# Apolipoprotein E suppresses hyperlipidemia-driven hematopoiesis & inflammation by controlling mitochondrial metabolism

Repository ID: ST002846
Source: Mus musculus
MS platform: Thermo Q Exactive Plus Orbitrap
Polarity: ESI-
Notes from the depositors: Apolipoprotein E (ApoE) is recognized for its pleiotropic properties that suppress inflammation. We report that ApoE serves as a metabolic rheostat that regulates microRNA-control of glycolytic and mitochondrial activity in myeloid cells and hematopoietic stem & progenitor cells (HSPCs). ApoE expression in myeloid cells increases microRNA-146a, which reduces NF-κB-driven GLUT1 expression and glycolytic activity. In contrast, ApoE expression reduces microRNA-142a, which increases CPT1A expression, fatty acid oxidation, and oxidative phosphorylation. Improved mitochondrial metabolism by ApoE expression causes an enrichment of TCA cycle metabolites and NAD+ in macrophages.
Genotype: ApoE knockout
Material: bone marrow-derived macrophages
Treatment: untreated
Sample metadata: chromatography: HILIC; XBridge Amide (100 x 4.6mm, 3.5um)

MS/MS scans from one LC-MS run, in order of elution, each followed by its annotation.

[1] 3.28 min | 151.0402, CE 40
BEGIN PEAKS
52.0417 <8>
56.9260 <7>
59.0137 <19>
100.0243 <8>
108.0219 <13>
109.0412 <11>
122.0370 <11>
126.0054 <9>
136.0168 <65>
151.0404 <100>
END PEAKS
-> Likely formula C8H8O3 ([M-H]-, ion C8H7O3-).
Annotated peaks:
151.0404 C8H7O3- (precursor)
136.0168 C7H4O3-•
122.0370 C7H6O2-•
108.0219 C6H4O2-•
59.0137 C2H3O2-
Ranked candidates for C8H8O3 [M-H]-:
20% 4-hydroxy-5-methoxycyclohepta-2,4,6-trien-1-one, COc1ccc(=O)ccc1O
7% 2-hydroxy-4-methoxybenzaldehyde, COc1ccc(C=O)c(O)c1
4% COc1cc(=O)cccc1O (in silico)
69% other

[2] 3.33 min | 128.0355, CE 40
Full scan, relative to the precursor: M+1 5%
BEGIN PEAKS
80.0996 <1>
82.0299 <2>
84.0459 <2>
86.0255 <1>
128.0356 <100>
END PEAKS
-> The ion is C5H6NO3-.
Annotated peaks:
128.0356 C5H6NO3- (precursor)
86.0255 C3H4NO2-
84.0459 C4H6NO-
82.0299 C4H4NO-

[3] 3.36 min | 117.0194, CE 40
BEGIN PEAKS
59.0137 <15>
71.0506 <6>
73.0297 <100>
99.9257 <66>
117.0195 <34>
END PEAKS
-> The ion is C4H5O4-.
Annotated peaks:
117.0195 C4H5O4- (precursor)
73.0297 C3H5O2-
59.0137 C2H3O2-

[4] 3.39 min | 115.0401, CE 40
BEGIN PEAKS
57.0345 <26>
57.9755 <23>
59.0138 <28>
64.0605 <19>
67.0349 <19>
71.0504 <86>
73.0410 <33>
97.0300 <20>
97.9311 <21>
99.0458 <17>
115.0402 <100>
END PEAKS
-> The ion is C5H7O3-.
Annotated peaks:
115.0402 C5H7O3- (precursor)
97.0300 C5H5O2-
71.0504 C4H7O-
59.0138 C2H3O2-
57.0345 C3H5O-

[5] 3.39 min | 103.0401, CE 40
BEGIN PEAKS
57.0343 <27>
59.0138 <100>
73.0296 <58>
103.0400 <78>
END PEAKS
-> The ion is C4H7O3-. Likely class: Organooxygen compounds.
Annotated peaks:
103.0400 C4H7O3- (precursor)
73.0296 C3H5O2-
59.0138 C2H3O2-
57.0343 C3H5O-

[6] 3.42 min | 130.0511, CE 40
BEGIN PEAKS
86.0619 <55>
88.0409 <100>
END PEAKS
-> The ion is C5H8NO3-.
Annotated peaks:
88.0409 C3H6NO2-
86.0619 C4H8NO-

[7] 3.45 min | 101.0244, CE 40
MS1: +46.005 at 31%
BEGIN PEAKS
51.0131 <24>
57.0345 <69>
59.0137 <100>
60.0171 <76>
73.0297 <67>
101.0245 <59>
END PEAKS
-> The ion is C4H5O3-.
Annotated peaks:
101.0245 C4H5O3- (precursor)
73.0297 C3H5O2-
59.0137 C2H3O2-
57.0345 C3H5O-

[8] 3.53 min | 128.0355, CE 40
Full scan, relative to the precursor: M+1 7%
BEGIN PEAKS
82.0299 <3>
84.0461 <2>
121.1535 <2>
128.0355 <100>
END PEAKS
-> The ion is C5H6NO3-.
Annotated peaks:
128.0355 C5H6NO3- (precursor)
84.0461 C4H6NO-
82.0299 C4H4NO-

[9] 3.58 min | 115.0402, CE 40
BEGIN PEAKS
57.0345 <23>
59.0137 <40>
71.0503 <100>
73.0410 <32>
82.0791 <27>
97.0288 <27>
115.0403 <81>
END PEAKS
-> The ion is C5H7O3-.
Annotated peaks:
115.0403 C5H7O3- (precursor)
97.0288 C5H5O2-
71.0503 C4H7O-
59.0137 C2H3O2-
57.0345 C3H5O-

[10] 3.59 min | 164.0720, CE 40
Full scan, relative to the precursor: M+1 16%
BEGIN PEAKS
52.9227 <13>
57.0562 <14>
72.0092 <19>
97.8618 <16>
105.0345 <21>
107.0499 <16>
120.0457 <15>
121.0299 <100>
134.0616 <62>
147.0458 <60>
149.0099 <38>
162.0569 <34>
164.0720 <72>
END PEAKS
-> Likely formula C9H11NO2 ([M-H]-, ion C9H10NO2-).
Annotated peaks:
164.0720 C9H10NO2- (precursor)
147.0458 C9H7O2-
134.0616 C8H8NO-
121.0299 C7H5O2-
120.0457 C7H6NO-
107.0499 C7H7O-
105.0345 C7H5O-
72.0092 C2H2NO2-
Ranked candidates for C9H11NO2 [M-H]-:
36% N-(2-Hydroxyethyl)benzamide, O=C(NCCO)c1ccccc1
5% Phenylalanine, NC(Cc1ccccc1)C(=O)O
59% other

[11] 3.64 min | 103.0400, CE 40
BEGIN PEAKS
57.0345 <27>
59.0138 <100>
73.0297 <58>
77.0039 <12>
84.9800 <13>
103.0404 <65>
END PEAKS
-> The ion is C4H7O3-. Likely class: Organooxygen compounds.
Annotated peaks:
103.0404 C4H7O3- (precursor)
73.0297 C3H5O2-
59.0138 C2H3O2-
57.0345 C3H5O-

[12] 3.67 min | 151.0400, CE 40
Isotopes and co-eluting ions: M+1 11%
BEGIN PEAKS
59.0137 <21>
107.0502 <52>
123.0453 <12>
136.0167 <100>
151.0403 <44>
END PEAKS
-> Likely formula C8H8O3 ([M-H]-, ion C8H7O3-).
Annotated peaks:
151.0403 C8H7O3- (precursor)
136.0167 C7H4O3-•
123.0453 C7H7O2-
107.0502 C7H7O-
59.0137 C2H3O2-
Ranked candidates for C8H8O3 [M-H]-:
21% COC1=CC(=CO)C=CC1=O
7% Ortho-Vanillin, COc1cccc(C=O)c1O
4% 3-Methoxytropolone, COc1ccccc(O)c1=O
4% 2-Hydroxy-5-methoxybenzaldehyde, COc1ccc(O)c(C=O)c1
64% other

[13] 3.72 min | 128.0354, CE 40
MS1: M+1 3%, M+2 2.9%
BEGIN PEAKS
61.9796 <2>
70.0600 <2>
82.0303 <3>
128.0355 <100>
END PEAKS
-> The ion is C5H6NO3-.
Annotated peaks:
128.0355 C5H6NO3- (precursor)
82.0303 C4H4NO-

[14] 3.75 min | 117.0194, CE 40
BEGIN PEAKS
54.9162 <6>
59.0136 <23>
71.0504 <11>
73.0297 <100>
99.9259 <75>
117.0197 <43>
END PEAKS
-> The ion is C4H5O4-.
Annotated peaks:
117.0197 C4H5O4- (precursor)
73.0297 C3H5O2-
59.0136 C2H3O2-

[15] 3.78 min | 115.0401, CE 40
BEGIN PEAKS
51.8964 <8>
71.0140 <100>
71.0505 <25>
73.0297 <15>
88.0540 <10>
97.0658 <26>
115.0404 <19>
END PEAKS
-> The ion is C5H7O3-.
Annotated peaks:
115.0404 C5H7O3- (precursor)
73.0297 C3H5O2-
71.0505 C4H7O-
71.0140 C3H3O2-

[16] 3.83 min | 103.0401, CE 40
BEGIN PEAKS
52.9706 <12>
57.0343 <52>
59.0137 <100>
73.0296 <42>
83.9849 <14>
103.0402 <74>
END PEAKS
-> The ion is C4H7O3-.
Annotated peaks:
103.0402 C4H7O3- (precursor)
73.0296 C3H5O2-
59.0137 C2H3O2-
57.0343 C3H5O-

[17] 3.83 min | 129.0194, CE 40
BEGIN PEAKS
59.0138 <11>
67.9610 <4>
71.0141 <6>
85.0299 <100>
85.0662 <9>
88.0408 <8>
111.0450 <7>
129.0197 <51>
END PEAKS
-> Likely formula C5H6O4 ([M-H]-, ion C5H5O4-).
Annotated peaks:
129.0197 C5H5O4- (precursor)
85.0299 C4H5O2-
71.0141 C3H3O2-
59.0138 C2H3O2-
Ranked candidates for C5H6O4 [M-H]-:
20% Itaconic acid, C=C(CC(=O)O)C(=O)O
4% 3-hydroxy-4-oxopent-2-enoic acid, CC(=O)C(O)=CC(=O)O
76% other

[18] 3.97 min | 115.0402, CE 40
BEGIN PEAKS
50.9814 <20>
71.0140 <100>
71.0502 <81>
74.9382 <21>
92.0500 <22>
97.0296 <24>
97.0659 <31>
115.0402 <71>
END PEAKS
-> The ion is C5H7O3-.
Annotated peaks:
115.0402 C5H7O3- (precursor)
97.0296 C5H5O2-
71.0502 C4H7O-
71.0140 C3H3O2-

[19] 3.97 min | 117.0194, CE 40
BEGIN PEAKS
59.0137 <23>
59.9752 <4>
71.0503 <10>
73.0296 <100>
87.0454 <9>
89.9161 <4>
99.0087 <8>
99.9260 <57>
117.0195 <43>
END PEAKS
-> The ion is C4H5O4-.
Annotated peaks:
117.0195 C4H5O4- (precursor)
99.0087 C4H3O3-
73.0296 C3H5O2-
59.0137 C2H3O2-

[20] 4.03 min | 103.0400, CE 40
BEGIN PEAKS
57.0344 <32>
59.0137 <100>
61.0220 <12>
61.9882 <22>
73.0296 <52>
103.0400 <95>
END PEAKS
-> The ion is C4H7O3-. Likely class: Organooxygen compounds.
Annotated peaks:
103.0400 C4H7O3- (precursor)
73.0296 C3H5O2-
59.0137 C2H3O2-
57.0344 C3H5O-

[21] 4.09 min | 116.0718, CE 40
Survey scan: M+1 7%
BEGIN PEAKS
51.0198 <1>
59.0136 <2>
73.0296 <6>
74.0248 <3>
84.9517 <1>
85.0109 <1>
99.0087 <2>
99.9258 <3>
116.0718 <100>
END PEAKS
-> The ion is C5H10NO2-. Likely class: Carboxylic acids and derivatives.
Annotated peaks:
116.0718 C5H10NO2- (precursor)
74.0248 C2H4NO2-
73.0296 C3H5O2-
59.0136 C2H3O2-

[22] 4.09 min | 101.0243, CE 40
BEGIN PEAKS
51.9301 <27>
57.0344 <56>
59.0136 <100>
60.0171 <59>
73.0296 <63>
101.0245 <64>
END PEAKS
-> The ion is C4H5O3-.
Annotated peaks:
101.0245 C4H5O3- (precursor)
73.0296 C3H5O2-
59.0136 C2H3O2-
57.0344 C3H5O-

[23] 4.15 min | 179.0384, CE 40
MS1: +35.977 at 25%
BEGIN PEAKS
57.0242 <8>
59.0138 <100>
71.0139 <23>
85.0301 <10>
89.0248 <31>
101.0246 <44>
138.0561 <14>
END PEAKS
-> Likely formula C6H12O4S ([M-H]-, ion C6H11O4S-). Likely class: Organooxygen compounds.
Annotated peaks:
101.0246 C4H5O3-
89.0248 C3H5O3-
85.0301 C4H5O2-
71.0139 C3H3O2-
59.0138 C2H3O2-

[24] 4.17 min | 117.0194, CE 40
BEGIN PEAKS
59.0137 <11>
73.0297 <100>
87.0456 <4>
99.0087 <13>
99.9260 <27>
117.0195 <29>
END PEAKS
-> The ion is C4H5O4-.
Annotated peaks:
117.0195 C4H5O4- (precursor)
99.0087 C4H3O3-
73.0297 C3H5O2-
59.0137 C2H3O2-

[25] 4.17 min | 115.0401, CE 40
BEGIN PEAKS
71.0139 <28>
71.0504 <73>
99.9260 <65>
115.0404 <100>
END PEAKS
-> The ion is C5H7O3-.
Annotated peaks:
115.0404 C5H7O3- (precursor)
71.0504 C4H7O-
71.0139 C3H3O2-
